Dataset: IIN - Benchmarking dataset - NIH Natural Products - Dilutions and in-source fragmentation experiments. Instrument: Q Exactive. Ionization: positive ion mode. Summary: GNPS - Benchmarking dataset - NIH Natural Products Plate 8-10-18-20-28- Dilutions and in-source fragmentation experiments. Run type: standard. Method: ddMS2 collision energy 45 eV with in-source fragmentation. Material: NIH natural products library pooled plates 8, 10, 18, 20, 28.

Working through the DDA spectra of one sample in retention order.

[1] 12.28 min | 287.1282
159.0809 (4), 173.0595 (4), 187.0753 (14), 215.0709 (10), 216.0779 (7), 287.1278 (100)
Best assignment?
The ion is C17H19O4+. Likely class: Coumarins and derivatives.
Peak assignments: 159.0809 C11H11O+; 173.0595 C11H9O2+; 187.0753 C12H11O2+; 215.0709 C13H11O3+; 216.0779 C13H12O3+•; 287.1278 C17H19O4+ (precursor)

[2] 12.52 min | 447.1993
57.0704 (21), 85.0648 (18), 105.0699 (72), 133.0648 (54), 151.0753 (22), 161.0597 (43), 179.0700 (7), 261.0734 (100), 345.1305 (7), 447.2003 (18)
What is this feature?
Didrovaltrate, C22H32O8, [M+Na]+, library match (level 2). SMILES C(=O)(CC(C)C)OC1OC=C(COC(=O)CC(C)C)C2CC(OC(C)=O)C3(CO3)C12. Belongs to Lipids and lipid-like molecules > Prenol lipids.
Peak assignments: 57.0704 C4H9+ from *CC(C)C; 85.0648 C5H9O+ from *C(=O)CC(C)C; 105.0699 C8H9+; 133.0648 C9H9O+; 151.0753 C9H11O2+; 161.0597 C10H9O2+; 261.0734 C12H14NaO5+; 447.2003 C22H32NaO8+ (precursor)

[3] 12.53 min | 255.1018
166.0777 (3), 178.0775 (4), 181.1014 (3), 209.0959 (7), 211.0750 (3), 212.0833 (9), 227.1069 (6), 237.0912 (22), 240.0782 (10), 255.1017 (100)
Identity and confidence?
The ion is C16H15O3+.
Peak assignments: 166.0777 C13H10+•; 178.0775 C14H10+•; 181.1014 C14H13+; 209.0959 C15H13O+; 211.0750 C14H11O2+; 212.0833 C14H12O2+•; 227.1069 C15H15O2+; 237.0912 C16H13O2+; 240.0782 C15H12O3+•; 255.1017 C16H15O3+ (precursor)

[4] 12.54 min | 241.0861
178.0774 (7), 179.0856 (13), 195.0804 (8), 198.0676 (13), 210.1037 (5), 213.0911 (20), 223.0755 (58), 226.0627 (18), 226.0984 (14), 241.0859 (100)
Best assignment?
The ion is C15H13O3+.
Peak assignments: 178.0774 C14H10+•; 179.0856 C14H11+; 195.0804 C14H11O+; 198.0676 C13H10O2+•; 213.0911 C14H13O2+; 223.0755 C15H11O2+; 226.0627 C14H10O3+•; 241.0859 C15H13O3+ (precursor)

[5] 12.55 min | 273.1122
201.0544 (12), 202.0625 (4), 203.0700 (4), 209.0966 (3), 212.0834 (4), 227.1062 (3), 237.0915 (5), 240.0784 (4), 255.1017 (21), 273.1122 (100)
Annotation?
Ion C16H17O4+, likely [M+H]+ of C16H16O4; structure open.
Peak assignments: 201.0544 C12H9O3+; 202.0625 C12H10O3+•; 203.0700 C12H11O3+; 209.0966 C15H13O+; 212.0834 C14H12O2+•; 227.1062 C15H15O2+; 237.0915 C16H13O2+; 240.0784 C15H12O3+•; 255.1017 C16H15O3+; 273.1122 C16H17O4+ (precursor)

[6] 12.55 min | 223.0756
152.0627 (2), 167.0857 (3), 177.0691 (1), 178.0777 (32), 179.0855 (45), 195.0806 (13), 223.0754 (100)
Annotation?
The ion is C15H11O2+.
Peak assignments: 167.0857 C13H11+; 178.0777 C14H10+•; 179.0855 C14H11+; 195.0806 C14H11O+; 223.0754 C15H11O2+ (precursor)

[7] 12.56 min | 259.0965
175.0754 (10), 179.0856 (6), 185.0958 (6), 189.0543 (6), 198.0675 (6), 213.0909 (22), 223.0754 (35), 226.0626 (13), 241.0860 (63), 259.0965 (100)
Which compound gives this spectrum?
The ion is C15H15O4+.
Peak assignments: 175.0754 C11H11O2+; 179.0856 C14H11+; 185.0958 C13H13O+; 189.0543 C11H9O3+; 213.0909 C14H13O2+; 223.0754 C15H11O2+; 226.0626 C14H10O3+•; 241.0860 C15H13O3+; 259.0965 C15H15O4+ (precursor)

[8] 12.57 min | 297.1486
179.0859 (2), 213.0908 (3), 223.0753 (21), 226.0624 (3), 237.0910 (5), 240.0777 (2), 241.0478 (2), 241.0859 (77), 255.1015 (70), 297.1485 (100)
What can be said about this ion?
The ion is C19H21O3+. Likely class: Coumarins and derivatives.
Peak assignments: 223.0753 C15H11O2+; 237.0910 C16H13O2+; 241.0859 C15H13O3+; 255.1015 C16H15O3+; 297.1485 C19H21O3+ (precursor)

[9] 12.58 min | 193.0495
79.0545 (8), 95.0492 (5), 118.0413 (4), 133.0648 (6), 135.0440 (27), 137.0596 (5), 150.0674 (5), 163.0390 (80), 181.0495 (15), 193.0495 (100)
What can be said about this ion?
The ion is C10H9O4+.
Peak assignments: 79.0545 C6H7+; 95.0492 C6H7O+; 135.0440 C8H7O2+; 137.0596 C8H9O2+; 163.0390 C9H7O3+; 193.0495 C10H9O4+ (precursor)

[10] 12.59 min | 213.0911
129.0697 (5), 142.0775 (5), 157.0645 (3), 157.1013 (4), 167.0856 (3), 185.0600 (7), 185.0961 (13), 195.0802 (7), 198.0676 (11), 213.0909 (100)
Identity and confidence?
The ion is C14H13O2+. Co-elutes with 4, which gives this ion as a fragment: possibly formed in the source.
Peak assignments: 129.0697 C10H9+; 142.0775 C11H10+•; 157.0645 C11H9O+; 157.1013 C12H13+; 167.0856 C13H11+; 185.0600 C12H9O2+; 185.0961 C13H13O+; 195.0802 C14H11O+; 198.0676 C13H10O2+•; 213.0909 C14H13O2+ (precursor)

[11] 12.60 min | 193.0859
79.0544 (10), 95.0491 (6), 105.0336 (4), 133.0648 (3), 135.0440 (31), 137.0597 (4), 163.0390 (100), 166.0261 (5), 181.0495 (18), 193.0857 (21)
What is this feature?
The ion is C11H13O3+.
Peak assignments: 79.0544 C6H7+; 95.0491 C6H7O+; 135.0440 C8H7O2+; 163.0390 C9H7O3+; 193.0857 C11H13O3+ (precursor)

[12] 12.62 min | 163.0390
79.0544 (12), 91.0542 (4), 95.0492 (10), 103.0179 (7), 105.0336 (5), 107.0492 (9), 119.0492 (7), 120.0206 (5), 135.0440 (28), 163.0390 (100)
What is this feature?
The ion is C9H7O3+.
Peak assignments: 79.0544 C6H7+; 91.0542 C7H7+; 105.0336 C7H5O+; 107.0492 C7H7O+; 119.0492 C8H7O+; 120.0206 C7H4O2+•; 135.0440 C8H7O2+; 163.0390 C9H7O3+ (precursor)

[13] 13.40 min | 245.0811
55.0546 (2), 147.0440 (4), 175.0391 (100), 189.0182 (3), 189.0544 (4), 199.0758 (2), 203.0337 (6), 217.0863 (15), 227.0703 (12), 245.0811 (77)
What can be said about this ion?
Ion C14H13O4+, likely [M+H]+ of C14H12O4; structure open. Likely class: Coumarins and derivatives.
Peak assignments: 147.0440 C9H7O2+; 175.0391 C10H7O3+; 189.0544 C11H9O3+; 203.0337 C11H7O4+; 217.0863 C13H13O3+; 227.0703 C14H11O3+; 245.0811 C14H13O4+ (precursor)

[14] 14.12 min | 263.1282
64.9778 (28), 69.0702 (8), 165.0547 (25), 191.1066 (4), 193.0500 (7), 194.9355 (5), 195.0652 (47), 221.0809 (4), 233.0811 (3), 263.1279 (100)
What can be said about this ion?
The ion is C15H19O4+.
Peak assignments: 69.0702 C5H9+; 165.0547 C9H9O3+; 191.1066 C12H15O2+; 193.0500 C10H9O4+; 195.0652 C10H11O4+; 221.0809 C12H13O4+; 233.0811 C13H13O4+; 263.1279 C15H19O4+ (precursor)
Chance of each structure for C15H18O4 [M+H]+: 0.15 3-Deoxyzinnolide, COc1c(C)c(OCC=C(C)C)cc2c1COC2=O; 0.85 other

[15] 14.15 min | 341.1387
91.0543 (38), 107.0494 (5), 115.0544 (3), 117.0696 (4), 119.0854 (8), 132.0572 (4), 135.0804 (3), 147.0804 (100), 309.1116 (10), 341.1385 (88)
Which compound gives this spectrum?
The ion is C20H21O5+.
Peak assignments: 91.0543 C7H7+; 107.0494 C7H7O+; 117.0696 C9H9+; 119.0854 C9H11+; 147.0804 C10H11O+; 309.1116 C19H17O4+; 341.1385 C20H21O5+ (precursor)

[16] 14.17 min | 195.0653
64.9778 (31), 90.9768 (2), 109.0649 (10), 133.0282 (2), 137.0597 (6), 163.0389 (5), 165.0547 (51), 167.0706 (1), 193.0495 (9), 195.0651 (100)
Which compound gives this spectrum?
The ion is C10H11O4+.
Peak assignments: 109.0649 C7H9O+; 137.0597 C8H9O2+; 163.0389 C9H7O3+; 165.0547 C9H9O3+; 195.0651 C10H11O4+ (precursor)
Chance of each structure for C10H10O4 [M+H]+: 0.09 6-methoxy-7-methyl-1,3-benzodioxole-5-carbaldehyde, COc1c(C=O)cc2c(c1C)OCO2; 0.05 2-(7-methoxy-1,3-benzodioxol-5-yl)ethenol, COc1cc(C=CO)cc2c1OCO2; 0.86 other

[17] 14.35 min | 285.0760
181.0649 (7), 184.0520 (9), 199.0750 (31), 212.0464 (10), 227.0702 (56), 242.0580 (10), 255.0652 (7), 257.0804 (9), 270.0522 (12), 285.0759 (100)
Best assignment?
Ion C16H13O5+, likely [M+H]+ of C16H12O5; structure open.
Peak assignments: 181.0649 C13H9O+; 184.0520 C12H8O2+•; 199.0750 C13H11O2+; 212.0464 C13H8O3+•; 227.0702 C14H11O3+; 242.0580 C14H10O4+•; 255.0652 C15H11O4+; 257.0804 C15H13O4+; 270.0522 C15H10O5+•; 285.0759 C16H13O5+ (precursor)

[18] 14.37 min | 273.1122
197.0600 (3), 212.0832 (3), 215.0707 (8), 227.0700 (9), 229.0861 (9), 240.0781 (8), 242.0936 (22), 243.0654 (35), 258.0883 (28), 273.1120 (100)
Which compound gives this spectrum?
Ion C16H17O4+, likely [M+H]+ of C16H16O4; structure open.
Peak assignments: 197.0600 C13H9O2+; 215.0707 C13H11O3+; 227.0700 C14H11O3+; 229.0861 C14H13O3+; 240.0781 C15H12O3+•; 242.0936 C15H14O3+•; 243.0654 C14H11O4+; 258.0883 C15H14O4+•; 273.1120 C16H17O4+ (precursor)

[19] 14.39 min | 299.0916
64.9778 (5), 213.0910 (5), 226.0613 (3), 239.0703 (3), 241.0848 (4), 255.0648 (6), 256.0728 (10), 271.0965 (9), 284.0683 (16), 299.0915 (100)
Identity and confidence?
The ion is C17H15O5+.
Peak assignments: 213.0910 C14H13O2+; 239.0703 C15H11O3+; 255.0648 C15H11O4+; 256.0728 C15H12O4+•; 271.0965 C16H15O4+; 284.0683 C16H12O5+•; 299.0915 C17H15O5+ (precursor)

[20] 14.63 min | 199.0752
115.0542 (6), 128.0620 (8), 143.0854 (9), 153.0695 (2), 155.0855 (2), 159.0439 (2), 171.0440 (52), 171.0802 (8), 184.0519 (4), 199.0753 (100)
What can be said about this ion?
The ion is C13H11O2+.
Peak assignments: 115.0542 C9H7+; 128.0620 C10H8+•; 143.0854 C11H11+; 171.0440 C11H7O2+; 171.0802 C12H11O+; 199.0753 C13H11O2+ (precursor)
